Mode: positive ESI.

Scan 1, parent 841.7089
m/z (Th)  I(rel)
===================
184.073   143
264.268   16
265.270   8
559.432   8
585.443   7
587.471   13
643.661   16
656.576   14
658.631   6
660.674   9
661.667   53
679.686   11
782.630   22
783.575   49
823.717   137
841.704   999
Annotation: Not annotated. tR 8.8 min.

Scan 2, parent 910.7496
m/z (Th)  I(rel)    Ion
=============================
277.219   13
311.260   13        C19H35O3+
337.279   15
547.473   16        C35H63O4+
549.491   41
565.491   28
573.491   24
575.501   90        C37H67O4+
587.478   12
589.483   131       C37H65O5+
591.499   53        C37H67O5+
595.481   17
597.482   21
599.499   29
601.520   33        C39H69O4+
611.472   61        C35H65NO7+•
613.483   64        C39H65O5+
615.503   27        C39H67O5+
619.487   17
621.487   13        C41H65O4+
623.509   77        C37H69NO6+•
625.528   12
637.490   47        C37H67NO7+•
639.503   14        C41H67O5+
875.713   131       C57H95O6+ loss of H2O + NH3
892.723   17
893.726   197       C57H97O7+ loss of NH3
910.747   999       precursor
Annotation: The ion is C57H100NO7+. Likely class: Glycerolipids. tR 9.0 min.

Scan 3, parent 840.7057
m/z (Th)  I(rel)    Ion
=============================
203.180   12        C15H23+
241.196   13        C18H25+
259.207   18        C18H27O+
269.227   15        C20H29+
283.227   14        C17H31O3+
287.238   22        C20H31O+
311.259   31        C19H35O3+
337.274   30        C21H37O3+
493.425   21        C31H57O4+
519.442   268       C33H59O4+
521.455   13        C33H61O4+
541.425   29        C35H57O4+
543.442   153       C35H59O4+
545.458   115       C35H61O4+
547.473   206       C35H63O4+
569.457   216       C37H61O4+
571.472   51        C37H63O4+
573.488   224       C37H65O4+
575.503   12        C37H67O4+
595.473   88        C39H63O4+
597.488   98        C39H65O4+
599.504   83        C39H67O4+
601.520   61        C39H69O4+
623.503   37        C41H67O4+
625.518   15        C41H69O4+
805.671   27        C53H89O5+ loss of H2O + NH3
823.681   231       C53H91O6+ loss of NH3
840.704   999       precursor
Annotation: [M+NH4]+ of TG 50:6, C53H90O6 (rule-based lipid annotation). tR 9.5 min.

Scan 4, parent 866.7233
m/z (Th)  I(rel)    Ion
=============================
293.226   65        C22H29+
311.238   151       C22H31O+
521.454   999       C33H61O4+
545.456   52        C35H61O4+
547.471   110       C35H63O4+
567.440   87        C37H59O4+
569.454   52        C37H61O4+
575.503   47        C37H67O4+
593.455   167       C39H61O4+
595.471   320       C39H63O4+
599.503   98        C39H67O4+
601.518   103       C39H69O4+
621.486   288       C41H65O4+
623.502   144       C41H67O4+
649.517   64        C43H69O4+
849.694   297       C55H93O6+ loss of NH3
866.717   999       precursor
Annotation: [M+NH4]+ of TG 52:7, C55H92O6 (rule-based lipid annotation). tR 9.7 min.

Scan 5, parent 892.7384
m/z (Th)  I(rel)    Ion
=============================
293.227   21        C22H29+
311.244   58
313.273   26        C19H37O3+
339.289   30        C21H39O3+
547.471   520       C35H63O4+
549.486   54        C35H65O4+
571.472   77        C37H63O4+
573.487   66        C37H65O4+
575.503   151       C37H67O4+
577.518   270       C37H69O4+
593.511   80        C37H69O5+
595.472   71        C39H63O4+
601.516   88        C39H69O4+
603.531   37        C39H71O4+
619.526   154       C39H71O5+
621.487   172       C41H65O4+
623.504   51        C41H67O4+
625.518   50        C41H69O4+
647.502   66        C43H67O4+
649.513   25
857.732   32
875.712   197       C57H95O6+ loss of NH3
892.739   999       precursor
Annotation: triacylglycerol; TG 54:8; C57H94O6; [M+NH4]+. Sum composition; the individual chains are not resolved. tR 9.8 min.

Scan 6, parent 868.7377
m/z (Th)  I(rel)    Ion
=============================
267.211   24        C20H27+
285.225   50
287.238   22        C20H31O+
311.258   40        C19H35O3+
313.275   37        C19H37O3+
339.290   32        C21H39O3+
521.456   64        C33H61O4+
523.473   77        C33H63O4+
547.473   270       C35H63O4+
549.488   488       C35H65O4+
569.457   151       C37H61O4+
571.472   131       C37H63O4+
573.488   85        C37H65O4+
575.504   190       C37H67O4+
595.473   181       C39H63O4+
597.488   191       C39H65O4+
599.502   46        C39H67O4+
601.519   295       C39H69O4+
603.536   85        C39H71O4+
623.503   104       C41H67O4+
625.520   26        C41H69O4+
833.699   32        C55H93O5+ loss of H2O + NH3
851.713   258       C55H95O6+ loss of NH3
868.736   999       precursor
Annotation: Lipid: TG 52:6 (C55H94O6, [M+NH4]+). Only the total of carbons and double bonds is known. tR 9.9 min.

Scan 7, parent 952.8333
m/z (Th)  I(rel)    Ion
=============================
269.228   6         C20H29+
287.237   9         C20H31O+
313.263   9
315.268   7         C22H35O+
339.291   16        C21H39O3+
341.287   10
367.323   8
577.519   72        C37H69O4+
601.520   6         C39H69O4+
603.535   66        C39H71O4+
605.552   31        C39H73O4+
625.519   40        C41H69O4+
627.533   7         C41H71O4+
629.550   13        C41H73O4+
631.567   125       C41H75O4+
651.534   28        C43H71O4+
653.551   147       C43H73O4+
655.565   9         C43H75O4+
679.567   45        C45H75O4+
917.803   11
935.804   121       C61H107O6+ loss of NH3
952.833   999       precursor
Annotation: Level 3: TG 58:6 | C61H106O6 | [M+NH4]+. Sum composition; the individual chains are not resolved. tR 10.5 min.

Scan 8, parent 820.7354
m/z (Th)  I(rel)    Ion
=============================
521.456   192       C33H61O4+
523.470   75        C33H63O4+
547.472   267       C35H63O4+
548.475   15
549.485   361       C35H65O4+
575.504   192       C37H67O4+
577.518   83        C37H69O4+
803.715   24        C51H95O6+ loss of NH3
820.739   999       precursor
Annotation: Level 3: TG 48:2 | C51H94O6 | [M+NH4]+. Sum composition; the individual chains are not resolved. tR 10.7 min.

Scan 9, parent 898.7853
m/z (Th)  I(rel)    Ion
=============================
287.237   23        C20H31O+
313.275   19        C19H37O3+
339.290   29        C21H39O3+
575.503   77        C37H67O4+
577.519   282       C37H69O4+
599.503   339       C39H67O4+
601.519   343       C39H69O4+
603.535   84        C39H71O4+
625.517   116       C41H69O4+
627.533   38        C41H71O4+
863.745   24        C57H99O5+ loss of H2O + NH3
881.760   208       C57H101O6+ loss of NH3
898.782   999       precursor
Annotation: triacylglycerol; TG 54:5; C57H100O6; [M+NH4]+. tR 10.9 min.

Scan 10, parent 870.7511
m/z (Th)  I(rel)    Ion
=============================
261.222   10        C18H29O+
313.274   8         C19H37O3+
549.489   84        C35H65O4+
551.504   11        C35H67O4+
571.473   59        C37H63O4+
573.488   205       C37H65O4+
575.503   114       C37H67O4+
577.515   23
597.487   68        C39H65O4+
599.504   146       C39H67O4+
601.516   21        C39H69O4+
603.541   14
625.520   16        C41H69O4+
783.578   10
835.704   8
835.730   9
853.727   126       C55H97O6+ loss of NH3
870.753   999       precursor
Annotation: Lipid: TG 52:5 (C55H96O6, [M+NH4]+). Only the total of carbons and double bonds is known. tR 10.9 min.

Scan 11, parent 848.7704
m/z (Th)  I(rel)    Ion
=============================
549.488   836       C35H65O4+
551.504   230       C35H67O4+
575.503   999       C37H67O4+
576.509   176
577.519   788       C37H69O4+
603.536   256       C39H71O4+
831.744   60        C53H99O6+ loss of NH3
848.769   883       precursor
Annotation: Level 3: TG 50:2 | C53H98O6 | [M+NH4]+. Sum composition; the individual chains are not resolved. tR 11.1 min.

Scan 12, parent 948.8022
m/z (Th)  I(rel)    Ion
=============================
88.113    47
311.237   16        C22H31O+
339.289   21        C21H39O3+
575.499   19
577.512   21
601.517   46        C39H69O4+
603.533   340       C39H71O4+
604.535   16
605.542   15
627.533   24        C41H71O4+
648.602   32
649.518   153       C43H69O4+
649.603   45
651.533   29        C43H71O4+
675.622   22
931.773   79        C61H103O6+ loss of NH3
948.802   999       precursor
Annotation: The ion is C61H106NO6+. Likely class: Glycerolipids. tR 11.1 min.

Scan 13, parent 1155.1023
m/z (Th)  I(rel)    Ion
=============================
575.500   45
603.534   138
855.816   312       C57H107O4+
857.832   28        C57H109O4+
881.832   33        C59H109O4+
883.848   30        C59H111O4+
1138.074  25        C75H141O6+ loss of NH3
1155.099  999       precursor
Annotation: C75H144NO6+; most likely C75H140O6 as [M+NH4]+. No structure assigned. tR 13.5 min.

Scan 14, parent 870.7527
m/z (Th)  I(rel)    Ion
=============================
184.073   18
549.487   39        C35H65O4+
571.472   45        C37H63O4+
573.488   154       C37H65O4+
575.504   75        C37H67O4+
597.485   37        C39H65O4+
599.503   117       C39H67O4+
601.521   15        C39H69O4+
603.534   8         C39H71O4+
782.573   8
783.573   72
785.581   12
810.596   13
812.526   16
812.612   49
835.719   11        C55H95O5+ loss of H2O + NH3
853.729   79        C55H97O6+ loss of NH3
870.751   999       precursor
Annotation: [M+NH4]+ of TG 52:5, C55H96O6 (rule-based lipid annotation). Only the total of carbons and double bonds is known. tR 13.9 min.

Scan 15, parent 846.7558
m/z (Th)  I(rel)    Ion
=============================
547.471   165       C35H63O4+
549.488   158       C35H65O4+
573.487   159       C37H65O4+
575.502   362       C37H67O4+
577.518   16        C37H69O4+
601.519   71        C39H69O4+
759.572   75
788.607   36
829.725   36        C53H97O6+ loss of NH3
846.753   999       precursor
Annotation: Lipid: TG 50:3 (C53H96O6, [M+NH4]+). tR 15.8 min.

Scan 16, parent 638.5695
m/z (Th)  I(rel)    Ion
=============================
339.289   999       C21H39O3+
603.533   947       C39H71O4+ loss of H2O + NH3
621.307   103
621.541   102
638.571   562       precursor
Annotation: Head-group and chain ions give diacylglycerol: DG 18:1_18:1, C39H72O5, [M+NH4]+. tR 16.4 min.

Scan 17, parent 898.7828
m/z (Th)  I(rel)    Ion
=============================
287.237   8         C20H31O+
339.288   7         C21H39O3+
575.503   23        C37H67O4+
577.518   86        C37H69O4+
599.503   137       C39H67O4+
601.519   156       C39H69O4+
603.536   32        C39H71O4+
625.518   37        C41H69O4+
627.537   12        C41H71O4+
811.612   12
863.739   8
881.762   74        C57H101O6+ loss of NH3
898.780   999       precursor
Annotation: [M+NH4]+ of TG 54:5, C57H100O6 (rule-based lipid annotation). tR 16.5 min.

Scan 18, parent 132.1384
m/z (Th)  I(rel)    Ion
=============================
58.068    103
73.040    81
86.096    900       C5H12N+ loss of C2H6O
114.127   62        C7H16N+ loss of H2O
115.087   248
132.138   999       precursor
Annotation: C7H18NO+; most likely C7H17NO as [M+H]+. No structure assigned. Likely class: Organonitrogen compounds. tR 18.6 min.

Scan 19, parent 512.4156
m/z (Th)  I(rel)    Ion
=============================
89.060    68        C4H9O2+
133.086   100       C6H13O3+
177.111   72
239.152   21
327.201   468       C14H31O8+
495.388   61        C26H55O8+ loss of NH3
512.415   999       precursor
Annotation: C26H58NO8+; most likely C26H54O8 as [M+NH4]+. No structure assigned. tR 19.0 min.
Ranked candidates for C26H54O8 [M+NH4]+: Dodecylheptaglycol, CCCCCCCCCCCCOCCOCCOCCOCCOCCOCCOCCO 0.14; CCCCCCCCCCC(C)OCCOCCOCCOCCOCCOCCOCCO (in silico) 0.07; CCCCCCCC(CCCC)OCCOCCOCCOCCOCCOCCOCCO 0.06; none of these 0.73

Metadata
Organism: Mus musculus
This injection: material: liver tissue (pooled); method: positive mode; treatment: 5% ethanol diet, 10 days; genotype: control (shLacz adenovirus)
Dataset: Metabolomics Workbench ST000674 - GNPS - Bmal1-ethanol based diet and liver injury
